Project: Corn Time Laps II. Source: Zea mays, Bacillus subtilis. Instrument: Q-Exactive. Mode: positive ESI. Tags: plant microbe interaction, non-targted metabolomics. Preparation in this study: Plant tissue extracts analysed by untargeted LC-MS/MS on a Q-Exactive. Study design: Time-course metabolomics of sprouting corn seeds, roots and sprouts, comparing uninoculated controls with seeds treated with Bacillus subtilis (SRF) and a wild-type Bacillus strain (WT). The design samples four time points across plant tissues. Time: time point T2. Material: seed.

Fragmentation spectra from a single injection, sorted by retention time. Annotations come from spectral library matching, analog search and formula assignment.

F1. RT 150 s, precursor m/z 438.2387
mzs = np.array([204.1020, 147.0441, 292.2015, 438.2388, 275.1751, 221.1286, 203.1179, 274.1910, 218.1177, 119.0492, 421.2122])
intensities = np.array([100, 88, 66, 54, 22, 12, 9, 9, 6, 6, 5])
label = ["C12H14NO2+", "C9H7O2+", "C16H26N3O2+", "C25H32N3O4+ (precursor)", "C16H23N2O2+", "C12H17N2O2+", "C12H15N2O+", "C16H24N3O+", "", "C8H7O+", "C25H29N2O4+ (loss of NH3)"]
Result: C25H31N3O4, [M+H]+: Dicoumaroyl Spermidine or an isomer (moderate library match). O=C(C=Cc1ccc(O)cc1)NCCCCNCCCNC(=O)C=Cc1ccc(O)cc1

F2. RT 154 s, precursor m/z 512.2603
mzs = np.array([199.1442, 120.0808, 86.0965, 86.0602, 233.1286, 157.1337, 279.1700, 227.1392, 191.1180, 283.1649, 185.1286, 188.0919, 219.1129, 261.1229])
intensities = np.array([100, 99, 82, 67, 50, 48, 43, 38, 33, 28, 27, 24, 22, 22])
label = ["C10H19N2O2+", "C8H10N+", "C5H12N+", "C4H8NO+", "C13H17N2O2+", "C8H17N2O+", "C15H23N2O3+", "C11H19N2O3+", "C11H15N2O+", "C14H23N2O4+", "C9H17N2O2+", "C8H14NO4+", "C12H15N2O2+", "C14H17N2O3+"]
Result: Likely formula C24H37N3O9 ([M+H]+, ion C24H38N3O9+). Estimated probability 0.93.

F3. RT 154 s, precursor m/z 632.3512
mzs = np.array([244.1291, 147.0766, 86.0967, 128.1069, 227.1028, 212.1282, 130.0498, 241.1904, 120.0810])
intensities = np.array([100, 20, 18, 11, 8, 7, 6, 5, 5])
label = ["C10H18N3O4+", "C5H11N2O3+", "C5H12N+", "C7H14NO+", "C10H15N2O4+", "C11H18NO3+", "C5H8NO3+", "C13H25N2O2+", "C8H10N+"]
Result: Composition C28H50N5O11+; not identified further. Class: Carboxylic acids and derivatives. Estimated probability 0.98.
